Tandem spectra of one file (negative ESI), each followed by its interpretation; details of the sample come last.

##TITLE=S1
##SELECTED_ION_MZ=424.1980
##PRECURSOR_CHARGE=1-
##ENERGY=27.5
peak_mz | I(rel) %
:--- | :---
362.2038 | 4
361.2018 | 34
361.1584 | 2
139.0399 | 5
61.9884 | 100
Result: Tentative composition C21H30NO8-.
Annotated peaks: m/z 139.0399 C7H7O3-

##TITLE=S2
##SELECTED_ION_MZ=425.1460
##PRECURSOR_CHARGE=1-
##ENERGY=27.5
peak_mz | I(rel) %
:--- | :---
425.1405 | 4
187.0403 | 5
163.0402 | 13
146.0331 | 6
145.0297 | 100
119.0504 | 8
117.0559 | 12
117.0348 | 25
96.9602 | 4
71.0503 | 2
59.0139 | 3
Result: C20H25O10-; most likely C20H26O10 as [M-H]-. No structure assigned.
Annotated peaks: m/z 187.0403 C11H7O3-; m/z 163.0402 C9H7O3-; m/z 145.0297 C9H5O2-; m/z 119.0504 C8H7O-; m/z 117.0559 C5H9O3-; m/z 117.0348 C8H5O-

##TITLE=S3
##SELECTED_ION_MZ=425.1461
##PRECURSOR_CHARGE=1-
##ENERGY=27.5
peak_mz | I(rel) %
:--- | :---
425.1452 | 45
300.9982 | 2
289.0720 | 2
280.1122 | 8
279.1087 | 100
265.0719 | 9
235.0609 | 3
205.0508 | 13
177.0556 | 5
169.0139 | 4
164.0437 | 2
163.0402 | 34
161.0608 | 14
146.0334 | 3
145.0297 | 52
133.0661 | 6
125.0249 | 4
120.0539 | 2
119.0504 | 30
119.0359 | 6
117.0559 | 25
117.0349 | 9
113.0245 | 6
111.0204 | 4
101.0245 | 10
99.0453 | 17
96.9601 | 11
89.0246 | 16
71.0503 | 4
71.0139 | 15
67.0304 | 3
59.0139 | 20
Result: The ion is C20H25O10-.
Annotated peaks: m/z 425.1452 C20H25O10- (precursor); m/z 279.1087 C11H19O8-; m/z 265.0719 C13H13O6-; m/z 205.0508 C11H9O4-; m/z 177.0556 C10H9O3-; m/z 163.0402 C9H7O3-; m/z 161.0608 C10H9O2-; m/z 145.0297 C9H5O2-; m/z 133.0661 C9H9O-; m/z 119.0504 C8H7O-; m/z 119.0359 C4H7O4-; m/z 117.0559 C5H9O3-; m/z 117.0349 C8H5O-; m/z 113.0245 C5H5O3-; m/z 101.0245 C4H5O3-; m/z 99.0453 C5H7O2-; m/z 89.0246 C3H5O3-; m/z 71.0139 C3H3O2-; m/z 59.0139 C2H3O2-

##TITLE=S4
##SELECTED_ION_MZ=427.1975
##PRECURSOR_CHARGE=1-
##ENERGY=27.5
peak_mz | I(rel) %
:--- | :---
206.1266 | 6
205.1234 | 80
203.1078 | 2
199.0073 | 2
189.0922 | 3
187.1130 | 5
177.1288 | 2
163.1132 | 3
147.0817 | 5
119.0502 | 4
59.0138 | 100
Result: Tentative composition C21H31O9-.
Annotated peaks: m/z 205.1234 C13H17O2-; m/z 187.1130 C13H15O-; m/z 147.0817 C10H11O-; m/z 59.0138 C2H3O2-

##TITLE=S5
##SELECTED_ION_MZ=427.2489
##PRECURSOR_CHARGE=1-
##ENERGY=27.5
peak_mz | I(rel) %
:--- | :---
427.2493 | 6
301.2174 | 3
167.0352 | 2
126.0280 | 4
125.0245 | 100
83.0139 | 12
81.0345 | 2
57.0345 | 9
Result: The ion is C26H35O5-.
Annotated peaks: m/z 427.2493 C26H35O5- (precursor); m/z 125.0245 C6H5O3-; m/z 83.0139 C4H3O2-; m/z 57.0345 C3H5O-

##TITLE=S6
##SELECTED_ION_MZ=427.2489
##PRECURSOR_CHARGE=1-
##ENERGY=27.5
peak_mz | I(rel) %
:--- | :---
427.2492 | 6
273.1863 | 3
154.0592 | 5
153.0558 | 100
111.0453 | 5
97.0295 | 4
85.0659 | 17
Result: Tentative composition C26H35O5-.
Annotated peaks: m/z 427.2492 C26H35O5- (precursor); m/z 153.0558 C8H9O3-; m/z 111.0453 C6H7O2-; m/z 85.0659 C5H9O-

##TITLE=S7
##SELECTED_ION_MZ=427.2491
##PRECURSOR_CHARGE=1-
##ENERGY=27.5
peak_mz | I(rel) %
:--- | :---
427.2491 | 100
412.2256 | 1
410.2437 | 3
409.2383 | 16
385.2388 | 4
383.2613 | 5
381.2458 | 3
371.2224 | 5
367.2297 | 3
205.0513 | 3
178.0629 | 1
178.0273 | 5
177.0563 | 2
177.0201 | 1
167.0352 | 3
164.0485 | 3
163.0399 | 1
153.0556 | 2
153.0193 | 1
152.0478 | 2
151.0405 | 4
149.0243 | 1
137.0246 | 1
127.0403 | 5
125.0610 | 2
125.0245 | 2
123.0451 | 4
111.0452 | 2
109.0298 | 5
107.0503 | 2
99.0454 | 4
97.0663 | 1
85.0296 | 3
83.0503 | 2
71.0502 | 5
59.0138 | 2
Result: The ion is C26H35O5-.
Annotated peaks: m/z 427.2491 C26H35O5- (precursor); m/z 409.2383 C26H33O4-; m/z 385.2388 C24H33O4-; m/z 371.2224 C23H31O4-; m/z 205.0513 C11H9O4-; m/z 178.0273 C9H6O4-•; m/z 177.0563 C10H9O3-; m/z 177.0201 C9H5O4-; m/z 167.0352 C8H7O4-; m/z 164.0485 C9H8O3-•; m/z 163.0399 C9H7O3-; m/z 153.0556 C8H9O3-; m/z 153.0193 C7H5O4-; m/z 152.0478 C8H8O3-•; m/z 151.0405 C8H7O3-; m/z 149.0243 C8H5O3-; m/z 137.0246 C7H5O3-; m/z 127.0403 C6H7O3-; m/z 125.0610 C7H9O2-; m/z 125.0245 C6H5O3-; m/z 123.0451 C7H7O2-; m/z 111.0452 C6H7O2-; m/z 109.0298 C6H5O2-; m/z 107.0503 C7H7O-; m/z 99.0454 C5H7O2-; m/z 97.0663 C6H9O-; m/z 85.0296 C4H5O2-; m/z 83.0503 C5H7O-; m/z 71.0502 C4H7O-; m/z 59.0138 C2H3O2-

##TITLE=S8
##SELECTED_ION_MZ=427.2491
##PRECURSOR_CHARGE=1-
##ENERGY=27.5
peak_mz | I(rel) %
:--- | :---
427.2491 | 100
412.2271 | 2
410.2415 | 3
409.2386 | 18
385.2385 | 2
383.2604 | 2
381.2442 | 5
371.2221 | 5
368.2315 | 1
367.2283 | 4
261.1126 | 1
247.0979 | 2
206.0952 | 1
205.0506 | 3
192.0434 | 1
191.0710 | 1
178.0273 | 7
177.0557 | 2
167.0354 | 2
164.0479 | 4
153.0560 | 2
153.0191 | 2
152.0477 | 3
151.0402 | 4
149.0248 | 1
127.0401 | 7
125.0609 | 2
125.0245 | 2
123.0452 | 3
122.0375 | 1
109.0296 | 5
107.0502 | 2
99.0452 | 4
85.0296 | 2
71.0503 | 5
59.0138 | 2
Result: The ion is C26H35O5-.
Annotated peaks: m/z 427.2491 C26H35O5- (precursor); m/z 412.2271 C25H32O5-•; m/z 409.2386 C26H33O4-; m/z 385.2385 C24H33O4-; m/z 383.2604 C25H35O3-; m/z 381.2442 C25H33O3-; m/z 367.2283 C24H31O3-; m/z 247.0979 C14H15O4-; m/z 205.0506 C11H9O4-; m/z 191.0710 C11H11O3-; m/z 178.0273 C9H6O4-•; m/z 177.0557 C10H9O3-; m/z 167.0354 C8H7O4-; m/z 164.0479 C9H8O3-•; m/z 153.0560 C8H9O3-; m/z 153.0191 C7H5O4-; m/z 152.0477 C8H8O3-•; m/z 151.0402 C8H7O3-; m/z 149.0248 C8H5O3-; m/z 127.0401 C6H7O3-; m/z 125.0609 C7H9O2-; m/z 125.0245 C6H5O3-; m/z 123.0452 C7H7O2-; m/z 109.0296 C6H5O2-; m/z 107.0502 C7H7O-; m/z 99.0452 C5H7O2-; m/z 85.0296 C4H5O2-; m/z 71.0503 C4H7O-; m/z 59.0138 C2H3O2-

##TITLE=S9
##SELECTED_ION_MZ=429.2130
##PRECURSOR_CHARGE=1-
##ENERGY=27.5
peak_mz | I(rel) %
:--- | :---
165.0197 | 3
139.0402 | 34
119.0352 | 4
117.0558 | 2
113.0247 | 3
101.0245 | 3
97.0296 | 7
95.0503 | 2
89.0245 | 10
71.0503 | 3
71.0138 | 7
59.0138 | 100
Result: C21H33O9-; most likely C21H34O9 as [M-H]-. No structure assigned.
Annotated peaks: m/z 139.0402 C7H7O3-; m/z 119.0352 C4H7O4-; m/z 97.0296 C5H5O2-; m/z 89.0245 C3H5O3-; m/z 71.0138 C3H3O2-; m/z 59.0138 C2H3O2-

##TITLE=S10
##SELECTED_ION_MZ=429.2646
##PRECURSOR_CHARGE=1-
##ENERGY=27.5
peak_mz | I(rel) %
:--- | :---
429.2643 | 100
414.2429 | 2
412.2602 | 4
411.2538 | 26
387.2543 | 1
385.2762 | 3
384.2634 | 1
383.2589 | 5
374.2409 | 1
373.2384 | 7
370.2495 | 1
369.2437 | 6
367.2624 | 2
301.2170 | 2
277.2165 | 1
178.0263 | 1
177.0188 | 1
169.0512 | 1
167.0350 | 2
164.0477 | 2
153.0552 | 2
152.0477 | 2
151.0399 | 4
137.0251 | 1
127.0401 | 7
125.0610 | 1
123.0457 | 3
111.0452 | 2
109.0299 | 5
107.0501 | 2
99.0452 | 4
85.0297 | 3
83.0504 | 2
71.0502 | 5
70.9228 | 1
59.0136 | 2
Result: The ion is C26H37O5-.
Annotated peaks: m/z 429.2643 C26H37O5- (precursor); m/z 411.2538 C26H35O4-; m/z 387.2543 C24H35O4-; m/z 385.2762 C25H37O3-; m/z 383.2589 C25H35O3-; m/z 373.2384 C23H33O4-; m/z 369.2437 C24H33O3-; m/z 301.2170 C20H29O2-; m/z 177.0188 C9H5O4-; m/z 167.0350 C8H7O4-; m/z 153.0552 C8H9O3-; m/z 151.0399 C8H7O3-; m/z 127.0401 C6H7O3-; m/z 125.0610 C7H9O2-; m/z 123.0457 C7H7O2-; m/z 111.0452 C6H7O2-; m/z 109.0299 C6H5O2-; m/z 107.0501 C7H7O-; m/z 99.0452 C5H7O2-; m/z 85.0297 C4H5O2-; m/z 83.0504 C5H7O-; m/z 71.0502 C4H7O-; m/z 59.0136 C2H3O2-

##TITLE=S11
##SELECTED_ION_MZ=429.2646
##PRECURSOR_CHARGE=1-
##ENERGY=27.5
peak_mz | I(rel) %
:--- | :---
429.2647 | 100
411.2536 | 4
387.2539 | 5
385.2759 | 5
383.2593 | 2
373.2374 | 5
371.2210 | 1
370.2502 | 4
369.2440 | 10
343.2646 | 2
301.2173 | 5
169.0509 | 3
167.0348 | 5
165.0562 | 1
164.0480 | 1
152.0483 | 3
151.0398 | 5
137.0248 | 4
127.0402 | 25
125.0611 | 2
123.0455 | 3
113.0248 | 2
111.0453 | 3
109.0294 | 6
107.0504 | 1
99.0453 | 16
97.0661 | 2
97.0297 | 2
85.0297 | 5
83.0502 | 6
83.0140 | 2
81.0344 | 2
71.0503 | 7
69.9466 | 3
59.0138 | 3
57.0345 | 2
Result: The ion is C26H37O5-.
Annotated peaks: m/z 429.2647 C26H37O5- (precursor); m/z 387.2539 C24H35O4-; m/z 385.2759 C25H37O3-; m/z 383.2593 C25H35O3-; m/z 369.2440 C24H33O3-; m/z 343.2646 C23H35O2-; m/z 301.2173 C20H29O2-; m/z 169.0509 C8H9O4-; m/z 167.0348 C8H7O4-; m/z 165.0562 C9H9O3-; m/z 152.0483 C8H8O3-•; m/z 151.0398 C8H7O3-; m/z 137.0248 C7H5O3-; m/z 127.0402 C6H7O3-; m/z 125.0611 C7H9O2-; m/z 123.0455 C7H7O2-; m/z 113.0248 C5H5O3-; m/z 111.0453 C6H7O2-; m/z 109.0294 C6H5O2-; m/z 107.0504 C7H7O-; m/z 99.0453 C5H7O2-; m/z 97.0661 C6H9O-; m/z 97.0297 C5H5O2-; m/z 85.0297 C4H5O2-; m/z 83.0502 C5H7O-; m/z 83.0140 C4H3O2-; m/z 81.0344 C5H5O-; m/z 71.0503 C4H7O-; m/z 59.0138 C2H3O2-; m/z 57.0345 C3H5O-

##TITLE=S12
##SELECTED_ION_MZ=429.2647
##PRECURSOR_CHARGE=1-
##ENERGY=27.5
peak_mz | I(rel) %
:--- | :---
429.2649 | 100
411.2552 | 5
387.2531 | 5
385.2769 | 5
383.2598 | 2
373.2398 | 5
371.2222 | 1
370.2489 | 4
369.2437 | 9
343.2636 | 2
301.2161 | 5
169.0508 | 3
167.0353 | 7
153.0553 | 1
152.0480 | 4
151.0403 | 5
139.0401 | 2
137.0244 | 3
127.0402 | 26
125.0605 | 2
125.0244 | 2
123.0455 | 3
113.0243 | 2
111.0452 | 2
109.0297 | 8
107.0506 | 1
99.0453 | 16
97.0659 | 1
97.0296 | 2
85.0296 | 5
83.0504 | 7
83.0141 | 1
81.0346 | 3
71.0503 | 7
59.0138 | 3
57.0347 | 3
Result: The ion is C26H37O5-.
Annotated peaks: m/z 429.2649 C26H37O5- (precursor); m/z 411.2552 C26H35O4-; m/z 383.2598 C25H35O3-; m/z 373.2398 C23H33O4-; m/z 369.2437 C24H33O3-; m/z 169.0508 C8H9O4-; m/z 167.0353 C8H7O4-; m/z 153.0553 C8H9O3-; m/z 152.0480 C8H8O3-•; m/z 151.0403 C8H7O3-; m/z 139.0401 C7H7O3-; m/z 137.0244 C7H5O3-; m/z 127.0402 C6H7O3-; m/z 125.0605 C7H9O2-; m/z 125.0244 C6H5O3-; m/z 123.0455 C7H7O2-; m/z 113.0243 C5H5O3-; m/z 111.0452 C6H7O2-; m/z 109.0297 C6H5O2-; m/z 107.0506 C7H7O-; m/z 99.0453 C5H7O2-; m/z 97.0659 C6H9O-; m/z 97.0296 C5H5O2-; m/z 85.0296 C4H5O2-; m/z 83.0504 C5H7O-; m/z 83.0141 C4H3O2-; m/z 81.0346 C5H5O-; m/z 71.0503 C4H7O-; m/z 59.0138 C2H3O2-; m/z 57.0347 C3H5O-

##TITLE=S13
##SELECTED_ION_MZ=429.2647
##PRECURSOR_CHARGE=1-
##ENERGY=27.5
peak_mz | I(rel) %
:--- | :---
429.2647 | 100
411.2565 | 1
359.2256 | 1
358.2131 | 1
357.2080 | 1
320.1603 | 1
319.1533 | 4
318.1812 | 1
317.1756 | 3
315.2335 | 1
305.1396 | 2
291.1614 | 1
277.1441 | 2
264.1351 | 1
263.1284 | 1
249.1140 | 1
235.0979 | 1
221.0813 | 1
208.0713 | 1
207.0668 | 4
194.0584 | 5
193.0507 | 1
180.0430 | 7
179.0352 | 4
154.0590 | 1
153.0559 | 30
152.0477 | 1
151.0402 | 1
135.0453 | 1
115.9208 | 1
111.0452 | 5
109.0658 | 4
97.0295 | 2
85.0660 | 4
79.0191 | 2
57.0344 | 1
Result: The ion is C26H37O5-.
Annotated peaks: m/z 429.2647 C26H37O5- (precursor); m/z 317.1756 C19H25O4-; m/z 315.2335 C21H31O2-; m/z 305.1396 C17H21O5-; m/z 277.1441 C16H21O4-; m/z 249.1140 C14H17O4-; m/z 235.0979 C13H15O4-; m/z 207.0668 C11H11O4-; m/z 194.0584 C10H10O4-•; m/z 193.0507 C10H9O4-; m/z 180.0430 C9H8O4-•; m/z 179.0352 C9H7O4-; m/z 153.0559 C8H9O3-; m/z 151.0402 C8H7O3-; m/z 135.0453 C8H7O2-; m/z 111.0452 C6H7O2-; m/z 109.0658 C7H9O-; m/z 97.0295 C5H5O2-; m/z 85.0660 C5H9O-; m/z 79.0191 C5H3O-

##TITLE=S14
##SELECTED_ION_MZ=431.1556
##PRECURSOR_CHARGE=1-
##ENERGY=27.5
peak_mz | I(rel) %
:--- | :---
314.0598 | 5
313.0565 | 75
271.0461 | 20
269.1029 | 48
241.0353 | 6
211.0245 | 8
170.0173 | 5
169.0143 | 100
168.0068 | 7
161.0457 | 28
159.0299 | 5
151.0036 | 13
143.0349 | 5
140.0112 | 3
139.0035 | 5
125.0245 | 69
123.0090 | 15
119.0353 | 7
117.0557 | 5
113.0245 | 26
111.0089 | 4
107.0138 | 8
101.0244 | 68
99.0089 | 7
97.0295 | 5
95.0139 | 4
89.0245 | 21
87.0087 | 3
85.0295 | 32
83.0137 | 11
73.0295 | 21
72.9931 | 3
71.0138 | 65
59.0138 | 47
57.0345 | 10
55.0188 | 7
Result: C19H27O11-; most likely C19H28O11 as [M-H]-. No structure assigned.
Annotated peaks: m/z 313.0565 C13H13O9-; m/z 271.0461 C11H11O8-; m/z 269.1029 C13H17O6-; m/z 241.0353 C10H9O7-; m/z 211.0245 C9H7O6-; m/z 169.0143 C7H5O5-; m/z 161.0457 C6H9O5-; m/z 159.0299 C6H7O5-; m/z 143.0349 C6H7O4-; m/z 125.0245 C6H5O3-; m/z 119.0353 C4H7O4-; m/z 117.0557 C5H9O3-; m/z 113.0245 C5H5O3-; m/z 101.0244 C4H5O3-; m/z 99.0089 C4H3O3-; m/z 97.0295 C5H5O2-; m/z 89.0245 C3H5O3-; m/z 85.0295 C4H5O2-; m/z 83.0137 C4H3O2-; m/z 73.0295 C3H5O2-; m/z 71.0138 C3H3O2-; m/z 59.0138 C2H3O2-; m/z 57.0345 C3H5O-; m/z 55.0188 C3H3O-

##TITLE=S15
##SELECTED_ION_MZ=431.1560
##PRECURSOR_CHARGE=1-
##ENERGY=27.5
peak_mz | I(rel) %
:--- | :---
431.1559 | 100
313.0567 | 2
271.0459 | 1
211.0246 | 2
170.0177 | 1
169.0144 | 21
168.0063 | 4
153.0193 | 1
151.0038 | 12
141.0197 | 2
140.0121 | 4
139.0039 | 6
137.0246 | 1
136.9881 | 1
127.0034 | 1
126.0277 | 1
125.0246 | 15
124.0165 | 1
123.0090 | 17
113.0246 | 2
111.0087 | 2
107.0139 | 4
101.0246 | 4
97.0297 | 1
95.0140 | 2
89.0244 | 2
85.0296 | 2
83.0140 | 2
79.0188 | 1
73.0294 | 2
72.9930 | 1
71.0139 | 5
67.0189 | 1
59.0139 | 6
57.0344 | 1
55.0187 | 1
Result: C19H27O11-; most likely C19H28O11 as [M-H]-. No structure assigned.
Annotated peaks: m/z 431.1559 C19H27O11- (precursor); m/z 313.0567 C13H13O9-; m/z 271.0459 C11H11O8-; m/z 211.0246 C9H7O6-; m/z 169.0144 C7H5O5-; m/z 168.0063 C7H4O5-•; m/z 153.0193 C7H5O4-; m/z 141.0197 C6H5O4-; m/z 140.0121 C6H4O4-•; m/z 125.0246 C6H5O3-; m/z 113.0246 C5H5O3-; m/z 111.0087 C5H3O3-; m/z 101.0246 C4H5O3-; m/z 97.0297 C5H5O2-; m/z 95.0140 C5H3O2-; m/z 89.0244 C3H5O3-; m/z 85.0296 C4H5O2-; m/z 83.0140 C4H3O2-; m/z 79.0188 C5H3O-; m/z 73.0294 C3H5O2-; m/z 72.9930 C2HO3-; m/z 71.0139 C3H3O2-; m/z 59.0139 C2H3O2-; m/z 57.0344 C3H5O-

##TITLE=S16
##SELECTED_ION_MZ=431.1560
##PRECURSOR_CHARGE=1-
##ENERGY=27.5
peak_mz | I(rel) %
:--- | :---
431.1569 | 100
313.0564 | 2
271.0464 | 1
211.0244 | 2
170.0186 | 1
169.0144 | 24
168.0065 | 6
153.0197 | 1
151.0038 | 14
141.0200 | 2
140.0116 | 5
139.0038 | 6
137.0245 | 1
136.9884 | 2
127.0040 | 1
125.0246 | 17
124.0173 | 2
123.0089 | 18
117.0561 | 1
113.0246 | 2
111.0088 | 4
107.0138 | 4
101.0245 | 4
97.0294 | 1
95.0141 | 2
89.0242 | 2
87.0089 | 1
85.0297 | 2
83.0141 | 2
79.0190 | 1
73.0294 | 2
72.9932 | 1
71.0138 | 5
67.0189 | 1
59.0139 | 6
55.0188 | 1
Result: C19H27O11-; most likely C19H28O11 as [M-H]-. No structure assigned.
Annotated peaks: m/z 431.1569 C19H27O11- (precursor); m/z 313.0564 C13H13O9-; m/z 271.0464 C11H11O8-; m/z 211.0244 C9H7O6-; m/z 169.0144 C7H5O5-; m/z 168.0065 C7H4O5-•; m/z 141.0200 C6H5O4-; m/z 140.0116 C6H4O4-•; m/z 127.0040 C5H3O4-; m/z 125.0246 C6H5O3-; m/z 113.0246 C5H5O3-; m/z 111.0088 C5H3O3-; m/z 101.0245 C4H5O3-; m/z 95.0141 C5H3O2-; m/z 89.0242 C3H5O3-; m/z 85.0297 C4H5O2-; m/z 83.0141 C4H3O2-; m/z 79.0190 C5H3O-; m/z 73.0294 C3H5O2-; m/z 71.0138 C3H3O2-; m/z 59.0139 C2H3O2-

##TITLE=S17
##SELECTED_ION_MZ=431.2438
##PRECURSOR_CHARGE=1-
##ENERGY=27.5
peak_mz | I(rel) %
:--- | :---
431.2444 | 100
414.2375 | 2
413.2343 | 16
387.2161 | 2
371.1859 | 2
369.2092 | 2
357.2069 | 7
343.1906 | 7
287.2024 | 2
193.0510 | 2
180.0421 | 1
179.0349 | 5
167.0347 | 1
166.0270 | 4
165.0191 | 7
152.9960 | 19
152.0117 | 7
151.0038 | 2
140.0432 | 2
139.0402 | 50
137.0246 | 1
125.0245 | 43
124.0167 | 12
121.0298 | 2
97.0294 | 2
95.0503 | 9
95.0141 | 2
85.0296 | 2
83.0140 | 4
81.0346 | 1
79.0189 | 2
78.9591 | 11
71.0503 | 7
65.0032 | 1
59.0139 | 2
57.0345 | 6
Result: The ion is C25H35O6-.
Annotated peaks: m/z 431.2444 C25H35O6- (precursor); m/z 413.2343 C25H33O5-; m/z 357.2069 C22H29O4-; m/z 193.0510 C10H9O4-; m/z 179.0349 C9H7O4-; m/z 165.0191 C8H5O4-; m/z 152.0117 C7H4O4-•; m/z 139.0402 C7H7O3-; m/z 125.0245 C6H5O3-; m/z 124.0167 C6H4O3-•; m/z 97.0294 C5H5O2-; m/z 95.0503 C6H7O-; m/z 85.0296 C4H5O2-; m/z 83.0140 C4H3O2-; m/z 79.0189 C5H3O-; m/z 71.0503 C4H7O-; m/z 57.0345 C3H5O-

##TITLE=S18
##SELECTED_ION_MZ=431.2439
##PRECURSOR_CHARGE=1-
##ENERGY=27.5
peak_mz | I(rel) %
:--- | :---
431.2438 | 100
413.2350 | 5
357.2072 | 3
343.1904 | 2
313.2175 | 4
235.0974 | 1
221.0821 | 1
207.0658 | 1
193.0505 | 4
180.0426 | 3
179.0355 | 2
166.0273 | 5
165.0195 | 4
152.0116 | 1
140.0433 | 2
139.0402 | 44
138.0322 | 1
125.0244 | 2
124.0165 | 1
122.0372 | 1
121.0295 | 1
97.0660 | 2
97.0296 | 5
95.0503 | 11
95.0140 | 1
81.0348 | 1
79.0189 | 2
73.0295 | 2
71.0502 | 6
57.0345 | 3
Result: C25H35O6-; most likely C25H36O6 as [M-H]-. No structure assigned.
Annotated peaks: m/z 431.2438 C25H35O6- (precursor); m/z 413.2350 C25H33O5-; m/z 357.2072 C22H29O4-; m/z 313.2175 C21H29O2-; m/z 193.0505 C10H9O4-; m/z 166.0273 C8H6O4-•; m/z 165.0195 C8H5O4-; m/z 139.0402 C7H7O3-; m/z 97.0296 C5H5O2-; m/z 95.0503 C6H7O-; m/z 79.0189 C5H3O-; m/z 73.0295 C3H5O2-; m/z 71.0502 C4H7O-; m/z 57.0345 C3H5O-

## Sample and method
Source given for the study: Syzygium hancei
MS platform: Q Exactive
Title: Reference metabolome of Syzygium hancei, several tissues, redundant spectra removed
